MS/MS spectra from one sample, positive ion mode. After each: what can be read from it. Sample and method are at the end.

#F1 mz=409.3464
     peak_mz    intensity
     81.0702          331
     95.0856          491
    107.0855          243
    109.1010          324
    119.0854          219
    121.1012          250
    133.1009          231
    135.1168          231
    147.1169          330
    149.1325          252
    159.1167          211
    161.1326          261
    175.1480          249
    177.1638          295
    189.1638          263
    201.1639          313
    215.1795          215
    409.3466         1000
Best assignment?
Level 3: related to the [M+H-H2O]+ ion of 24-oxocholesterol (LMST01010133), CC(C)C(=O)CCC(C)C1CCC2C3CC=C4CC(O)CCC4(C)C3CCC12C, with +C2H2 (+26.0157 Da). Ion formula C29H45O+. Reads as C2H2 more (two carbons and a double bond). Treat the relationship as a lead only. RT 6.4 min.
Peak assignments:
  m/z 409.3466 precursor
  m/z 215.1795 C16H23+
  m/z 201.1639 C15H21+
  m/z 189.1638 C14H21+
  m/z 177.1638 C13H21+
  m/z 175.1480 C13H19+
  m/z 161.1326 C12H17+
  m/z 159.1167 C12H15+
  m/z 149.1325 C11H17+
  m/z 147.1169 C11H15+
  m/z 135.1168 C10H15+
  m/z 133.1009 C10H13+
  m/z 121.1012 C9H13+
  m/z 119.0854 C9H11+
  m/z 109.1010 C8H13+
  m/z 107.0855 C8H11+
  m/z 95.0856 C7H11+
  m/z 81.0702 C6H9+

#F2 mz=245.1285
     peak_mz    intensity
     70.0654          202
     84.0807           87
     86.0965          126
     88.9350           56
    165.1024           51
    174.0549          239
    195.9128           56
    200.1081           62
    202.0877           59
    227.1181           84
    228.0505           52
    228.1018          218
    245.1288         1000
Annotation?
Ion C14H17N2O2+, likely [M+H]+ of C14H16N2O2; structure open. RT 2.4 min.
Peak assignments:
  m/z 245.1288 precursor
  m/z 228.1018 C14H14NO2+ loss of NH3
  m/z 227.1181 C14H15N2O+ loss of H2O
  m/z 174.0549 C10H8NO2+ loss of C4H9N
  m/z 165.1024 C9H13N2O+ loss of C5H4O
  m/z 86.0965 C5H12N+
  m/z 84.0807 C5H10N+
  m/z 70.0654 C4H8N+

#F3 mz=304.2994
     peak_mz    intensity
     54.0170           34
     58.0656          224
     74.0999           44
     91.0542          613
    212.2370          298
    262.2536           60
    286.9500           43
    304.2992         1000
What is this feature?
Ion formula C21H38N+; adduct and structure open. Likely class: Benzene and substituted derivatives. RT 6.4 min.
Peak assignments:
  m/z 304.2992 precursor
  m/z 262.2536 C18H32N+ loss of C3H6
  m/z 212.2370 C14H30N+ loss of C7H8
  m/z 91.0542 C7H7+
  m/z 58.0656 C3H8N+

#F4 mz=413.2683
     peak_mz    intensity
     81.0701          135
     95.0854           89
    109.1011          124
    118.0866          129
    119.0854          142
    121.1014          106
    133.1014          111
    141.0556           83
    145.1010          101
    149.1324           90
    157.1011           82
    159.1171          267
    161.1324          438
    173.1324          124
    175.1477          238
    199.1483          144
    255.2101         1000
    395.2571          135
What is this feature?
Ion formula C26H37O4+; adduct and structure open. Likely class: Steroids and steroid derivatives. RT 4.9 min.
Peak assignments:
  m/z 395.2571 C26H35O3+ loss of H2O
  m/z 255.2101 C19H27+
  m/z 199.1483 C15H19+
  m/z 175.1477 C13H19+
  m/z 173.1324 C13H17+
  m/z 161.1324 C12H17+
  m/z 159.1171 C12H15+
  m/z 157.1011 C12H13+
  m/z 149.1324 C11H17+
  m/z 145.1010 C11H13+
  m/z 133.1014 C10H13+
  m/z 121.1014 C9H13+
  m/z 119.0854 C9H11+
  m/z 109.1011 C8H13+
  m/z 95.0854 C7H11+
  m/z 81.0701 C6H9+

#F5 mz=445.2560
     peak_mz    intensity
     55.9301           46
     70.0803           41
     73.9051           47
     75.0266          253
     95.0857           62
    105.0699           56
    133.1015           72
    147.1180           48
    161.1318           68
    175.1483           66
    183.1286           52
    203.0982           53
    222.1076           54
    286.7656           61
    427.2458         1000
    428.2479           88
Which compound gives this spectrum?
Ion C24H38NaO6+, likely [M+Na]+ of C24H38O6; structure open. RT 4.8 min.
Peak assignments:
  m/z 427.2458 C24H36NaO5+ loss of H2O
  m/z 175.1483 C13H19+
  m/z 161.1318 C12H17+
  m/z 133.1015 C10H13+
  m/z 105.0699 C8H9+
  m/z 95.0857 C7H11+

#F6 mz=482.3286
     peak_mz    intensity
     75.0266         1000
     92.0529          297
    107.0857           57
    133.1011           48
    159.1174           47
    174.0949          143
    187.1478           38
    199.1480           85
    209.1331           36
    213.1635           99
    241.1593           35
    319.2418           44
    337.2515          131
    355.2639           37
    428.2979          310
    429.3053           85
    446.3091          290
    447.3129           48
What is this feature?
Ion C27H48NO4S+, likely [M+H]+ of C27H47NO4S; structure open. Likely class: Steroids and steroid derivatives. RT 4.6 min.
Candidates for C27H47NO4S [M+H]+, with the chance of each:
  CSCCNC(=O)CCC(C)C1CCC2C3C(O)CC4CC(O)CCC4(C)C3CC(O)C12C (45%)
  CSCCNC(=O)CCC(C)C1CCC2C3C(O)C(O)C4CC(O)CCC4(C)C3CCC12C (14%)
  CSCCNC(=O)CCC(C)C1C(O)CC2C3C(O)CC4CC(O)CCC4(C)C3CCC21C (in silico) (3%)
  other (38%)
Peak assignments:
  m/z 446.3091 C27H44NO2S+ loss of 2 H2O
  m/z 428.2979 C27H42NOS+ loss of 3 H2O
  m/z 337.2515 C24H33O+
  m/z 319.2418 C24H31+
  m/z 213.1635 C16H21+
  m/z 199.1480 C15H19+
  m/z 174.0949 C8H16NOS+
  m/z 159.1174 C12H15+
  m/z 133.1011 C10H13+
  m/z 107.0857 C8H11+
  m/z 92.0529 C3H10NS+
  m/z 75.0266 C3H7S+

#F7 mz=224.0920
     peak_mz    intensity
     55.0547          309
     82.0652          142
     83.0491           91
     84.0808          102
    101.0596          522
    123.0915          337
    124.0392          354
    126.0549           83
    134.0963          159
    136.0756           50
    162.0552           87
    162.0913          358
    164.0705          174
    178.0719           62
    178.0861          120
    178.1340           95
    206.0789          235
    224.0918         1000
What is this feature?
Best ion formula, uncertain: C11H14NO4+. RT 0.4 min.
Peak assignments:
  m/z 224.0918 precursor
  m/z 178.0861 C10H12NO2+ loss of CH2O2
  m/z 164.0705 C9H10NO2+ loss of C2H4O2
  m/z 162.0913 C10H12NO+ loss of CH2O3
  m/z 162.0552 C9H8NO2+ loss of C2H6O2
  m/z 136.0756 C8H10NO+ loss of C3H4O3
  m/z 134.0963 C9H12N+ loss of C2H2O4
  m/z 126.0549 C6H8NO2+ loss of C5H6O2
  m/z 124.0392 C6H6NO2+
  m/z 101.0596 C5H9O2+
  m/z 84.0808 C5H10N+
  m/z 83.0491 C5H7O+
  m/z 82.0652 C5H8N+
  m/z 55.0547 C4H7+

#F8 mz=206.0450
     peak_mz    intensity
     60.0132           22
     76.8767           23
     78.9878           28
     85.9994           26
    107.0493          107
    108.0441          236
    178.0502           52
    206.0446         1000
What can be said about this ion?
Best ion formula, uncertain: C10H8NO4+. RT 0.6 min.
Candidates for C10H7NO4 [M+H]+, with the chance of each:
  xanthurenic acid, O=C(O)c1cc(O)c2cccc(O)c2n1 (41%)
  other (59%)
Peak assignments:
  m/z 206.0446 precursor
  m/z 178.0502 C9H8NO3+ loss of CO
  m/z 108.0441 C6H6NO+ loss of C4H2O3
  m/z 107.0493 C7H7O+ loss of C3HNO3

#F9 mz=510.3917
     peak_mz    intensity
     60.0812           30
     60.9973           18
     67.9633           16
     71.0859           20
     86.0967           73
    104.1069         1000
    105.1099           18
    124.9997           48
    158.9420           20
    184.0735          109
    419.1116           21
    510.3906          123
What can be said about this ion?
Lipid LPC O-18:0 (C26H56NO6P, [M+H]+), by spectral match. Compound class: ether lysophosphatidylcholine. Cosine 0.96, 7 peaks. RT 7.1 min.
Peak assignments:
  m/z 510.3906 precursor
  m/z 184.0735 C5H15NO4P+
  m/z 124.9997 C2H6O4P+
  m/z 104.1069 C5H14NO+
  m/z 86.0967 C5H12N+
  m/z 71.0859 C5H11+
  m/z 60.0812 C3H10N+

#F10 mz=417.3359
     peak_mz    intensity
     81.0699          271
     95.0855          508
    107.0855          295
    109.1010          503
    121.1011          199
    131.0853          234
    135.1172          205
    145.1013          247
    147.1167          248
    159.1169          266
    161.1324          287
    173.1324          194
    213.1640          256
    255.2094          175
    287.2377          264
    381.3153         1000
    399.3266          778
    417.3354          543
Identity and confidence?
Ion formula C27H45O3+; adduct and structure open. Likely class: Steroids and steroid derivatives. RT 4.5 min.
Peak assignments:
  m/z 417.3354 precursor
  m/z 399.3266 C27H43O2+ loss of H2O
  m/z 381.3153 C27H41O+ loss of 2 H2O
  m/z 287.2377 C20H31O+
  m/z 213.1640 C16H21+
  m/z 173.1324 C13H17+
  m/z 161.1324 C12H17+
  m/z 159.1169 C12H15+
  m/z 147.1167 C11H15+
  m/z 145.1013 C11H13+
  m/z 135.1172 C10H15+
  m/z 131.0853 C10H11+
  m/z 121.1011 C9H13+
  m/z 109.1010 C8H13+
  m/z 107.0855 C8H11+
  m/z 95.0855 C7H11+
  m/z 81.0699 C6H9+

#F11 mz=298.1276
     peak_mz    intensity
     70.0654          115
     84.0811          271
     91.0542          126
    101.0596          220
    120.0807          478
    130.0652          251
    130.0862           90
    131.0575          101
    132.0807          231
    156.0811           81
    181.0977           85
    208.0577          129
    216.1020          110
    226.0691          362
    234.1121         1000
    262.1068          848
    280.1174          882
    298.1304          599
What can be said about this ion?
Ion C14H20NO6+, likely [M+H]+ of C14H19NO6; structure open. Likely class: Carboxylic acids and derivatives. RT 0.5 min.
Candidates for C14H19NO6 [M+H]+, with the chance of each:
  O=C(O)C(Cc1ccccc1)NCC1(O)OCC(O)C1O (24%)
  O=C(O)C(Cc1ccccc1)NCC(=O)C(O)C(O)CO (19%)
  other (57%)
Peak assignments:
  m/z 298.1304 precursor
  m/z 280.1174 C14H18NO5+ loss of H2O
  m/z 262.1068 C14H16NO4+ loss of 2 H2O
  m/z 234.1121 C13H16NO3+ loss of CH2O2 + H2O
  m/z 216.1020 C13H14NO2+ loss of CH6O4
  m/z 156.0811 C11H10N+
  m/z 132.0807 C9H10N+
  m/z 130.0862 C6H12NO2+
  m/z 130.0652 C9H8N+
  m/z 120.0807 C8H10N+
  m/z 101.0596 C5H9O2+
  m/z 91.0542 C7H7+
  m/z 84.0811 C5H10N+
  m/z 70.0654 C4H8N+

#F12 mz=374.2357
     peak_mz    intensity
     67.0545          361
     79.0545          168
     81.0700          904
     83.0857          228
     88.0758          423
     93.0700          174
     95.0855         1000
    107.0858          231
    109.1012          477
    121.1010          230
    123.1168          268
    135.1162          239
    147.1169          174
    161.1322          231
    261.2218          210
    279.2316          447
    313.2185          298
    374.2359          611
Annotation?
Ion C19H36NO4S+; neutral C19H35NO4S, RDBE 3; structure open. RT 4.0 min.
Peak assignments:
  m/z 374.2359 precursor
  m/z 313.2185 C18H33O2S+ loss of CH3NO2
  m/z 279.2316 C18H31O2+ loss of CH5NO2S
  m/z 261.2218 C18H29O+
  m/z 161.1322 C12H17+
  m/z 147.1169 C11H15+
  m/z 135.1162 C10H15+
  m/z 123.1168 C9H15+
  m/z 121.1010 C9H13+
  m/z 109.1012 C8H13+
  m/z 107.0858 C8H11+
  m/z 95.0855 C7H11+
  m/z 93.0700 C7H9+
  m/z 88.0758 C4H10NO+
  m/z 83.0857 C6H11+
  m/z 81.0700 C6H9+
  m/z 79.0545 C6H7+
  m/z 67.0545 C5H7+

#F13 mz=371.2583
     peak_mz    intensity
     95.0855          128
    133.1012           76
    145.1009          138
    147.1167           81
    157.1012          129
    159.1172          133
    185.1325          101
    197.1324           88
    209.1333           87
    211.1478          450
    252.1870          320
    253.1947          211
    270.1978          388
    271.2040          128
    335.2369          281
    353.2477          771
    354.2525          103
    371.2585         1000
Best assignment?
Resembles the [M+H-2H2O]+ spectrum of a known compound (CC(CCC(=O)O)C1C(O)CC2C3C(O)CC4CC(O)CCC4(C)C3CCC21C, m/z 373.2737); the precursor differs by -H2. Ion formula C24H35O3+. The formula is firmer than the structure. RT 4.1 min.
Peak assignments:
  m/z 371.2585 precursor
  m/z 353.2477 C24H33O2+ loss of H2O
  m/z 335.2369 C24H31O+ loss of 2 H2O
  m/z 253.1947 C19H25+
  m/z 252.1870 C19H24+•
  m/z 211.1478 C16H19+
  m/z 209.1333 C16H17+
  m/z 197.1324 C15H17+
  m/z 185.1325 C14H17+
  m/z 159.1172 C12H15+
  m/z 157.1012 C12H13+
  m/z 147.1167 C11H15+
  m/z 145.1009 C11H13+
  m/z 133.1012 C10H13+
  m/z 95.0855 C7H11+

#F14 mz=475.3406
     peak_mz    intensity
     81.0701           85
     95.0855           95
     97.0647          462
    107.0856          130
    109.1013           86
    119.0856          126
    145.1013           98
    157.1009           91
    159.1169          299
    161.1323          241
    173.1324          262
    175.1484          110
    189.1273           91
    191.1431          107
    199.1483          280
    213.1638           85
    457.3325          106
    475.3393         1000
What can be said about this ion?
Best ion formula, uncertain: C29H47O5+. This ion alone may not settle the call. RT 4.6 min.
Peak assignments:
  m/z 475.3393 precursor
  m/z 457.3325 C29H45O4+ loss of H2O
  m/z 213.1638 C16H21+
  m/z 199.1483 C15H19+
  m/z 191.1431 C13H19O+
  m/z 189.1273 C13H17O+
  m/z 175.1484 C13H19+
  m/z 173.1324 C13H17+
  m/z 161.1323 C12H17+
  m/z 159.1169 C12H15+
  m/z 157.1009 C12H13+
  m/z 145.1013 C11H13+
  m/z 119.0856 C9H11+
  m/z 109.1013 C8H13+
  m/z 107.0856 C8H11+
  m/z 97.0647 C6H9O+
  m/z 95.0855 C7H11+
  m/z 81.0701 C6H9+

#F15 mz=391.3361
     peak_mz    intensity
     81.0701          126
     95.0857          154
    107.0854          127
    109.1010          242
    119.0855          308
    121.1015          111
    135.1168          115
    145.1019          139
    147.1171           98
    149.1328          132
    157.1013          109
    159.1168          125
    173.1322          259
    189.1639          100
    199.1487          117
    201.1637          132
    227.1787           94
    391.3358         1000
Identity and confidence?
Ion formula C29H43+; adduct and structure open. This ion alone may not settle the call. RT 5.9 min.
Peak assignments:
  m/z 391.3358 precursor
  m/z 227.1787 C17H23+
  m/z 201.1637 C15H21+
  m/z 199.1487 C15H19+
  m/z 189.1639 C14H21+
  m/z 173.1322 C13H17+
  m/z 159.1168 C12H15+
  m/z 157.1013 C12H13+
  m/z 149.1328 C11H17+
  m/z 147.1171 C11H15+
  m/z 145.1019 C11H13+
  m/z 135.1168 C10H15+
  m/z 121.1015 C9H13+
  m/z 119.0855 C9H11+
  m/z 109.1010 C8H13+
  m/z 107.0854 C8H11+
  m/z 95.0857 C7H11+
  m/z 81.0701 C6H9+

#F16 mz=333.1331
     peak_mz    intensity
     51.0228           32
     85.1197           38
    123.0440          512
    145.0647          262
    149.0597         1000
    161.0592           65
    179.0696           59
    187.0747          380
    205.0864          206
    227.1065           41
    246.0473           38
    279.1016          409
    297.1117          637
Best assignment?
Ion formula C18H21O6+; adduct and structure open. RT 2.7 min.
Peak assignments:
  m/z 297.1117 C18H17O4+ loss of 2 H2O
  m/z 279.1016 C18H15O3+ loss of 3 H2O
  m/z 227.1065 C15H15O2+
  m/z 205.0864 C12H13O3+
  m/z 187.0747 C12H11O2+
  m/z 179.0696 C10H11O3+
  m/z 161.0592 C10H9O2+
  m/z 149.0597 C9H9O2+
  m/z 145.0647 C10H9O+
  m/z 123.0440 C7H7O2+

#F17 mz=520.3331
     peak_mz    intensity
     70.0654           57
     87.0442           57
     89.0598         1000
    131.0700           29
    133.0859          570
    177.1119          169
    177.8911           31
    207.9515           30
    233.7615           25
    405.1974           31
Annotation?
Ion formula C22H50NO12+; adduct and structure open. Likely class: Organooxygen compounds. RT 2.9 min.
Peak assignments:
  m/z 177.1119 C8H17O4+
  m/z 133.0859 C6H13O3+
  m/z 89.0598 C4H9O2+
  m/z 87.0442 C4H7O2+

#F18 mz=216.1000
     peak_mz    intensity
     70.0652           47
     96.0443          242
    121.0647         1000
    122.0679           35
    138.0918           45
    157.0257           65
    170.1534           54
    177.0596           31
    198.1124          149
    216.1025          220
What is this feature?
Ion formula C11H15NNaO2+; adduct and structure open. This ion alone may not settle the call. RT 0.7 min.
Peak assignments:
  m/z 157.0257 C8H6NaO2+ loss of C3H9N
  m/z 138.0918 C8H12NO+ loss of C3H3NaO
  m/z 121.0647 C8H9O+ loss of C3H6NNaO
  m/z 96.0443 C5H6NO+
  m/z 70.0652 C4H8N+

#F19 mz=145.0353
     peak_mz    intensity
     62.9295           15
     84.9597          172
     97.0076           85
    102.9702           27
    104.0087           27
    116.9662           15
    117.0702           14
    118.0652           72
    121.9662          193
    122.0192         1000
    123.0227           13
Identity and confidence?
No confident match or formula. RT 1.8 min.

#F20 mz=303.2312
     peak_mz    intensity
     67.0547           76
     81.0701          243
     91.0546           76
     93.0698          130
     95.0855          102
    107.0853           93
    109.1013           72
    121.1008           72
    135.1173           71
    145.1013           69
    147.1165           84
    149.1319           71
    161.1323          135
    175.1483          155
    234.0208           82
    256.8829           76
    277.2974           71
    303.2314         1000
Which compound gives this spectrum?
Ion formula C20H31O2+; adduct and structure open. Likely class: Fatty Acyls. RT 7.4 min.
Peak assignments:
  m/z 303.2314 precursor
  m/z 175.1483 C13H19+
  m/z 161.1323 C12H17+
  m/z 149.1319 C11H17+
  m/z 147.1165 C11H15+
  m/z 145.1013 C11H13+
  m/z 135.1173 C10H15+
  m/z 121.1008 C9H13+
  m/z 109.1013 C8H13+
  m/z 107.0853 C8H11+
  m/z 95.0855 C7H11+
  m/z 93.0698 C7H9+
  m/z 91.0546 C7H7+
  m/z 81.0701 C6H9+
  m/z 67.0547 C5H7+

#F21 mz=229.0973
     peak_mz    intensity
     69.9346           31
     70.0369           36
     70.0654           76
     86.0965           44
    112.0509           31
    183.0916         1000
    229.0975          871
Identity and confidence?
Best ion formula, uncertain: C13H13N2O2+. RT 2.3 min.
Candidates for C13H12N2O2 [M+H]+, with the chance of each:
  CC1=NC(C(=O)O)Cc2c1[nH]c1ccccc21 (32%)
  other (68%)
Peak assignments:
  m/z 229.0975 precursor
  m/z 183.0916 C12H11N2+ loss of CH2O2
  m/z 70.0654 C4H8N+

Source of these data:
Organism: Rattus norvegicus
Acquired on: Q Exactive
Setting: site MI
Extract: 50% MeOH
Method: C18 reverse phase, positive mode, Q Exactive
Material: cecum
Study: CMI - SEED - Cecum Metabolomics
MassIVE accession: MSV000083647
